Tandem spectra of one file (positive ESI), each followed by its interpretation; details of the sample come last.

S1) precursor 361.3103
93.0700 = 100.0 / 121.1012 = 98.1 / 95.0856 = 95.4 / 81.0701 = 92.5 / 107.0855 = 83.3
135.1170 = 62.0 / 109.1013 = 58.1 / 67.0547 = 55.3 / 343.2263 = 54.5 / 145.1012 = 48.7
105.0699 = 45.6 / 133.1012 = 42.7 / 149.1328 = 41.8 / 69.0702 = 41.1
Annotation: The ion is C24H41O2+. Likely class: Fatty Acyls. tR 5.5 min.
Peak assignments: m/z 67.0547 C5H7+; m/z 69.0702 C5H9+; m/z 81.0701 C6H9+; m/z 93.0700 C7H9+; m/z 95.0856 C7H11+; m/z 105.0699 C8H9+; m/z 107.0855 C8H11+; m/z 109.1013 C8H13+; m/z 149.1328 C11H17+

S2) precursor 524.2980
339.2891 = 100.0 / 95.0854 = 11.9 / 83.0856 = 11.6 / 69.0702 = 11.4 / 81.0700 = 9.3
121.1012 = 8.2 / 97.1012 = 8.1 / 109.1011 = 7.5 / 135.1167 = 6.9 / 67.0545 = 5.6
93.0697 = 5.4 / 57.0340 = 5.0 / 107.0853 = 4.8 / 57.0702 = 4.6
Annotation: The ion is C24H47NO9P+. Likely class: Glycerophospholipids. tR 6.2 min.
Peak assignments: m/z 57.0340 C3H5O+; m/z 57.0702 C4H9+; m/z 67.0545 C5H7+; m/z 69.0702 C5H9+; m/z 81.0700 C6H9+; m/z 83.0856 C6H11+; m/z 93.0697 C7H9+; m/z 95.0854 C7H11+; m/z 97.1012 C7H13+; m/z 107.0853 C8H11+; m/z 109.1011 C8H13+; m/z 339.2891 C21H39O3+

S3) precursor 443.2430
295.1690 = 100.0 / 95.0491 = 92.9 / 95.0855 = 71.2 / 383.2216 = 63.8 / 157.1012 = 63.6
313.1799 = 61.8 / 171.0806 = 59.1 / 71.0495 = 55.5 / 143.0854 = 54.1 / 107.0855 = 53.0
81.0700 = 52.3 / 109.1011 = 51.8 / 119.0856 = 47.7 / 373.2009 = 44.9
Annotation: The ion is C26H35O6+. tR 6.1 min.
Peak assignments: m/z 71.0495 C4H7O+; m/z 81.0700 C6H9+; m/z 95.0491 C6H7O+; m/z 95.0855 C7H11+; m/z 107.0855 C8H11+; m/z 109.1011 C8H13+; m/z 119.0856 C9H11+; m/z 143.0854 C11H11+; m/z 157.1012 C12H13+; m/z 171.0806 C12H11O+; m/z 295.1690 C20H23O2+; m/z 313.1799 C20H25O3+; m/z 373.2009 C22H29O5+ (C4H6O lost); m/z 383.2216 C24H31O4+ (C2H4O2 lost)

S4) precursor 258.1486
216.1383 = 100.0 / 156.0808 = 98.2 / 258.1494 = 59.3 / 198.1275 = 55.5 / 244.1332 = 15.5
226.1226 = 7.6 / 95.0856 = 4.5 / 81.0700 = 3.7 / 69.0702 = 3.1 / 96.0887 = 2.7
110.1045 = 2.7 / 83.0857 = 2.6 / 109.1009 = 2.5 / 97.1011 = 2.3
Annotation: Likely formula C16H19NO2 ([M+H]+, ion C16H20NO2+). tR 6.1 min.
Peak assignments: m/z 95.0856 C7H11+; m/z 156.0808 C11H10N+; m/z 198.1275 C14H16N+ (C2H4O2 lost); m/z 216.1383 C14H18NO+ (C2H2O lost); m/z 226.1226 C15H16NO+ (CH4O lost); m/z 244.1332 C15H18NO2+ (CH2 lost); m/z 258.1494 C16H20NO2+ precursor

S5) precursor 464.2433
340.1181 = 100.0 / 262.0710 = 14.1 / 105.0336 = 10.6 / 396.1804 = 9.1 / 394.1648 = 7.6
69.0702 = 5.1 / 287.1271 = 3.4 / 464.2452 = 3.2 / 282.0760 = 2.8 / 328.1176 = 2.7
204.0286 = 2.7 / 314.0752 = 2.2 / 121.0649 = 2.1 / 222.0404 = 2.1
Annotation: The ion is C28H34NO5+. tR 5.7 min.
Peak assignments: m/z 69.0702 C5H9+; m/z 105.0336 C7H5O+; m/z 262.0710 C13H12NO5+; m/z 340.1181 C19H18NO5+; m/z 394.1648 C23H24NO5+ (C5H10 lost); m/z 396.1804 C23H26NO5+ (C5H8 lost); m/z 464.2452 C28H34NO5+ precursor

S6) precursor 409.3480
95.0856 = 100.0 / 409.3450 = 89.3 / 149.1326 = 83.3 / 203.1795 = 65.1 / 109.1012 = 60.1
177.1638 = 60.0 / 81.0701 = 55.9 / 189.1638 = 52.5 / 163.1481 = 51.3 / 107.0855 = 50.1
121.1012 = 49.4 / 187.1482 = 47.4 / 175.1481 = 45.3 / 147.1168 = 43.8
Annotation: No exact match. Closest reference: Katonic acid methyl ester, COC(=O)C1(C)CCC2(C)CCC3(C)C(=CCC4C5(C)CCC(O)C(C)(C)C5CCC43C)C2C1 ([M+H-H2O]+ 453.3727), shifted by -44.0262 (-C2H4O). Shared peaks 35, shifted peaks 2. Ion formula C29H45O+. The scaffold is a hypothesis. tR 5.4 min.
Peak assignments: m/z 81.0701 C6H9+; m/z 95.0856 C7H11+; m/z 107.0855 C8H11+; m/z 109.1012 C8H13+; m/z 149.1326 C11H17+; m/z 163.1481 C12H19+; m/z 175.1481 C13H19+; m/z 177.1638 C13H21+; m/z 187.1482 C14H19+; m/z 189.1638 C14H21+; m/z 203.1795 C15H23+; m/z 409.3450 C29H45O+ precursor

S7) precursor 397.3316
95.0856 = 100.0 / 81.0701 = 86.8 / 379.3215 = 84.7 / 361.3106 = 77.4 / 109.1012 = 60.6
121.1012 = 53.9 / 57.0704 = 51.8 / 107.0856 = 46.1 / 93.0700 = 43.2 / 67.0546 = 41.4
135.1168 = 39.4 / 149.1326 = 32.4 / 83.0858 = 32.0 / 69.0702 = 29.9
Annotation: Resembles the [M+H]+ spectrum of FA 20:2 (m/z 309.2788); the precursor differs by +C4H8O2. 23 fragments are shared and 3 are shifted. So [M+H]+ of C24H44O4. The link is tentative. tR 5.5 min.
Peak assignments: m/z 67.0546 C5H7+; m/z 81.0701 C6H9+; m/z 83.0858 C6H11+; m/z 93.0700 C7H9+; m/z 95.0856 C7H11+; m/z 107.0856 C8H11+; m/z 109.1012 C8H13+; m/z 149.1326 C11H17+; m/z 361.3106 C24H41O2+ (2 H2O lost); m/z 379.3215 C24H43O3+ (H2O lost)

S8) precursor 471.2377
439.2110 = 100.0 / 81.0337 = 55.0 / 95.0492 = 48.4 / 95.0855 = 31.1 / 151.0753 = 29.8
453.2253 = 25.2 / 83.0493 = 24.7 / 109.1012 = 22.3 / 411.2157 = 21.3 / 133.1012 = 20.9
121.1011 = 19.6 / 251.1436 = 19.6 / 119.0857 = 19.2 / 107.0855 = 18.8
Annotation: The ion is C27H35O7+. tR 6.0 min.
Peak assignments: m/z 81.0337 C5H5O+; m/z 83.0493 C5H7O+; m/z 95.0492 C6H7O+; m/z 95.0855 C7H11+; m/z 107.0855 C8H11+; m/z 109.1012 C8H13+; m/z 119.0857 C9H11+; m/z 151.0753 C9H11O2+; m/z 251.1436 C18H19O+; m/z 411.2157 C25H31O5+ (C2H4O2 lost); m/z 439.2110 C26H31O6+ (CH4O lost)

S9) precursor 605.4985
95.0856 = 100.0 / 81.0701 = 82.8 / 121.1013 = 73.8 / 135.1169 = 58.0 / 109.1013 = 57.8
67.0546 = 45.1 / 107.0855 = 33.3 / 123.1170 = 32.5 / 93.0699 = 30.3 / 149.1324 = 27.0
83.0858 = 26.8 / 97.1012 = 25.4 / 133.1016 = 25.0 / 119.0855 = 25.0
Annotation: Likely formula C34H68O8 ([M+H]+, ion C34H69O8+). tR 5.4 min.
Peak assignments: m/z 67.0546 C5H7+; m/z 81.0701 C6H9+; m/z 83.0858 C6H11+; m/z 93.0699 C7H9+; m/z 95.0856 C7H11+; m/z 97.1012 C7H13+; m/z 107.0855 C8H11+; m/z 109.1013 C8H13+; m/z 119.0855 C9H11+; m/z 123.1170 C9H15+; m/z 149.1324 C11H17+

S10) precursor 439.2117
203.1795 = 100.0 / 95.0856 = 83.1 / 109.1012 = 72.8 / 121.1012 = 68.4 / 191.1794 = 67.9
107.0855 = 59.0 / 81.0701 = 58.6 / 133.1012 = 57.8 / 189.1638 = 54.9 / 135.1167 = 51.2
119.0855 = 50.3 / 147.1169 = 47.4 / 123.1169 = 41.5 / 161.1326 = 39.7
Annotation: Tentative composition C26H31O6+. tR 5.8 min.
Peak assignments: m/z 81.0701 C6H9+; m/z 95.0856 C7H11+; m/z 107.0855 C8H11+; m/z 109.1012 C8H13+; m/z 119.0855 C9H11+; m/z 123.1169 C9H15+; m/z 161.1326 C12H17+; m/z 189.1638 C14H21+; m/z 191.1794 C14H23+; m/z 203.1795 C15H23+

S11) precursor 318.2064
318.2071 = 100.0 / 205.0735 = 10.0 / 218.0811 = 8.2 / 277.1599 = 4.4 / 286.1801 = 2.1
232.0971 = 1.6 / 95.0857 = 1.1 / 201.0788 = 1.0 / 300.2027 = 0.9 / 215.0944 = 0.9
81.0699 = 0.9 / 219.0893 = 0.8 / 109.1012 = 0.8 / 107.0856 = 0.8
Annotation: The ion is C19H28NO3+. Likely class: Quinolines and derivatives. tR 5.6 min.
Peak assignments: m/z 81.0699 C6H9+; m/z 95.0857 C7H11+; m/z 107.0856 C8H11+; m/z 109.1012 C8H13+; m/z 205.0735 C11H11NO3+•; m/z 218.0811 C12H12NO3+; m/z 232.0971 C13H14NO3+ (C6H14 lost); m/z 286.1801 C18H24NO2+ (CH4O lost); m/z 318.2071 C19H28NO3+ precursor

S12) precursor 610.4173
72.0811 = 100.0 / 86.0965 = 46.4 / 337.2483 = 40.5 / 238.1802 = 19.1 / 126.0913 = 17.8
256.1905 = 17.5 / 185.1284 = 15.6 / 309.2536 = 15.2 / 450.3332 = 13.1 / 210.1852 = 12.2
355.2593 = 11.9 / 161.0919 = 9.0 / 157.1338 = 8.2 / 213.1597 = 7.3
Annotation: Likely formula C31H55N5O7 ([M+H]+, ion C31H56N5O7+). Likely class: Peptidomimetics. tR 5.9 min.
Peak assignments: m/z 72.0811 C4H10N+; m/z 86.0965 C5H12N+; m/z 126.0913 C7H12NO+; m/z 157.1338 C8H17N2O+; m/z 161.0919 C6H13N2O3+; m/z 185.1284 C9H17N2O2+; m/z 210.1852 C13H24NO+; m/z 213.1597 C11H21N2O2+; m/z 238.1802 C14H24NO2+; m/z 256.1905 C14H26NO3+; m/z 309.2536 C18H33N2O2+; m/z 337.2483 C19H33N2O3+; m/z 355.2593 C19H35N2O4+; m/z 450.3332 C25H44N3O4+

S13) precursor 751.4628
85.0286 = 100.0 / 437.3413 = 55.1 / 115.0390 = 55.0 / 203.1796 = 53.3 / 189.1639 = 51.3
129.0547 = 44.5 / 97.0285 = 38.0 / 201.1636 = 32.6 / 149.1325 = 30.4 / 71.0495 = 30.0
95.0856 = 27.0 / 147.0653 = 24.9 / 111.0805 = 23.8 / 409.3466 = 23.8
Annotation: Neutral formula C41H66O12 ([M+H]+); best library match alpha-Hederin, SMILES CC1OC(OC2C(OC3CCC4(C)C(CCC5(C)C4CC=C4C6CC(C)(C)CCC6(C(=O)O)CCC45C)C3(C)CO)OCC(O)C2O)C(O)C(O)C1O. Regioisomers cannot be ruled out by MS2. tR 5.4 min.
Peak assignments: m/z 71.0495 C4H7O+; m/z 85.0286 C4H5O2+; m/z 95.0856 C7H11+; m/z 97.0285 C5H5O2+; m/z 111.0805 C7H11O+; m/z 115.0390 C5H7O3+; m/z 129.0547 C6H9O3+; m/z 147.0653 C6H11O4+; m/z 149.1325 C11H17+; m/z 189.1639 C14H21+; m/z 201.1636 C15H21+; m/z 203.1796 C15H23+; m/z 409.3466 C29H45O+; m/z 437.3413 C30H45O2+

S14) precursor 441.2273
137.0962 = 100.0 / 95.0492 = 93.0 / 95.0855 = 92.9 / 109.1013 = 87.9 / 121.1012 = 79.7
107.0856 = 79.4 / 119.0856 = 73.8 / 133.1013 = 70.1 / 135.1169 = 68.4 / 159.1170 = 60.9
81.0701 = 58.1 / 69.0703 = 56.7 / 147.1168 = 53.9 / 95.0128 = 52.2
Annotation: Tentative composition C26H33O6+. This ion alone may not settle the call. tR 5.9 min.
Peak assignments: m/z 69.0703 C5H9+; m/z 81.0701 C6H9+; m/z 95.0128 C5H3O2+; m/z 95.0492 C6H7O+; m/z 95.0855 C7H11+; m/z 107.0856 C8H11+; m/z 109.1013 C8H13+; m/z 119.0856 C9H11+; m/z 137.0962 C9H13O+

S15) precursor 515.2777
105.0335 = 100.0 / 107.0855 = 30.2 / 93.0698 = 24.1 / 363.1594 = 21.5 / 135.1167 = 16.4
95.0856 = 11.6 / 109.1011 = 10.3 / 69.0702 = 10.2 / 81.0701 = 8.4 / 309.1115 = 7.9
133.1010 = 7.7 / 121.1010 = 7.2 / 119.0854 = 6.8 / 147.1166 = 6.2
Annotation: The ion is C33H39O5+. tR 6.1 min.
Peak assignments: m/z 69.0702 C5H9+; m/z 81.0701 C6H9+; m/z 93.0698 C7H9+; m/z 95.0856 C7H11+; m/z 105.0335 C7H5O+; m/z 107.0855 C8H11+; m/z 109.1011 C8H13+; m/z 119.0854 C9H11+; m/z 309.1115 C19H17O4+; m/z 363.1594 C23H23O4+

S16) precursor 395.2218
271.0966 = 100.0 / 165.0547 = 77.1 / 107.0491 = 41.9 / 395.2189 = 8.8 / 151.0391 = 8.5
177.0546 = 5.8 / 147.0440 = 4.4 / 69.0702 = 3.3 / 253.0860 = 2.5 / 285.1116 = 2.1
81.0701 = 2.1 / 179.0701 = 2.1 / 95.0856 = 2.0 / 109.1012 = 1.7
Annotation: The ion is C25H31O4+. Likely class: Linear 1,3-diarylpropanoids. tR 5.7 min.
Peak assignments: m/z 107.0491 C7H7O+; m/z 147.0440 C9H7O2+; m/z 151.0391 C8H7O3+; m/z 165.0547 C9H9O3+; m/z 177.0546 C10H9O3+; m/z 271.0966 C16H15O4+; m/z 395.2189 C25H31O4+ precursor

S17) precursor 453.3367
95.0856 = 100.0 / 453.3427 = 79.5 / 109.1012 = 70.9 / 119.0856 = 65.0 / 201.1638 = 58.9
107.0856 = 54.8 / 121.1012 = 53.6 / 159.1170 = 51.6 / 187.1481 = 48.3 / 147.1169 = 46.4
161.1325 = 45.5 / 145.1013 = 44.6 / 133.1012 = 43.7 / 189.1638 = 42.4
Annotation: No annotation. tR 5.6 min.

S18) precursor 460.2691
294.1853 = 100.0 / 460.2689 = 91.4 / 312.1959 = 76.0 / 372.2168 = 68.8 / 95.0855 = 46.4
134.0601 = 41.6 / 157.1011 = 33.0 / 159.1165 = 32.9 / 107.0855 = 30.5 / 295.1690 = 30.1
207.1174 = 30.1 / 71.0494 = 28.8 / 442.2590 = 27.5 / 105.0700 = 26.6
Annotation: The ion is C26H38NO6+. tR 6.1 min.
Peak assignments: m/z 71.0494 C4H7O+; m/z 95.0855 C7H11+; m/z 105.0700 C8H9+; m/z 107.0855 C8H11+; m/z 134.0601 C8H8NO+; m/z 157.1011 C12H13+; m/z 207.1174 C16H15+; m/z 294.1853 C20H24NO+; m/z 295.1690 C20H23O2+; m/z 312.1959 C20H26NO2+; m/z 372.2168 C22H30NO4+ (C4H8O2 lost); m/z 442.2590 C26H36NO5+ (H2O lost); m/z 460.2689 C26H38NO6+ precursor

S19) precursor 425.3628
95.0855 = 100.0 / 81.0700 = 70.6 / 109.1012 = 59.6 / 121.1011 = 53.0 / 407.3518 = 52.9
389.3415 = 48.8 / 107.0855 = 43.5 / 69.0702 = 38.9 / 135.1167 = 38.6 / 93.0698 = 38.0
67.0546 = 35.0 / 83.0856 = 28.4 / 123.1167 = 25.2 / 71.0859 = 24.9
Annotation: Level 3: related to MG 24:1, with -CH4 (-16.0313 Da). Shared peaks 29, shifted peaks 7. Likely C26H48O4, observed as [M+H]+. The scaffold is a hypothesis. tR 6.1 min.
Peak assignments: m/z 67.0546 C5H7+; m/z 69.0702 C5H9+; m/z 71.0859 C5H11+; m/z 81.0700 C6H9+; m/z 83.0856 C6H11+; m/z 93.0698 C7H9+; m/z 95.0855 C7H11+; m/z 107.0855 C8H11+; m/z 109.1012 C8H13+; m/z 123.1167 C9H15+

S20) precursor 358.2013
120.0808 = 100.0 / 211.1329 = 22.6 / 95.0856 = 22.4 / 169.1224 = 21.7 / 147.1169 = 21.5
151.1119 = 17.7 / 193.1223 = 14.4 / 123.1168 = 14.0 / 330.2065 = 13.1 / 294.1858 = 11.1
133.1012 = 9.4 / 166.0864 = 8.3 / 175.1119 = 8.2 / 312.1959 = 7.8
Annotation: The ion is C21H28NO4+. Likely class: Carboxylic acids and derivatives. tR 5.8 min.
Peak assignments: m/z 95.0856 C7H11+; m/z 120.0808 C8H10N+; m/z 123.1168 C9H15+; m/z 151.1119 C10H15O+; m/z 166.0864 C9H12NO2+; m/z 169.1224 C10H17O2+; m/z 175.1119 C12H15O+; m/z 193.1223 C12H17O2+; m/z 211.1329 C12H19O3+; m/z 294.1858 C20H24NO+ (CH2O2 + H2O lost); m/z 312.1959 C20H26NO2+ (CH2O2 lost); m/z 330.2065 C20H28NO3+ (CO lost)

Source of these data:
Source given for the study: environmental samples
Mass spectrometer: Q Exactive
Method: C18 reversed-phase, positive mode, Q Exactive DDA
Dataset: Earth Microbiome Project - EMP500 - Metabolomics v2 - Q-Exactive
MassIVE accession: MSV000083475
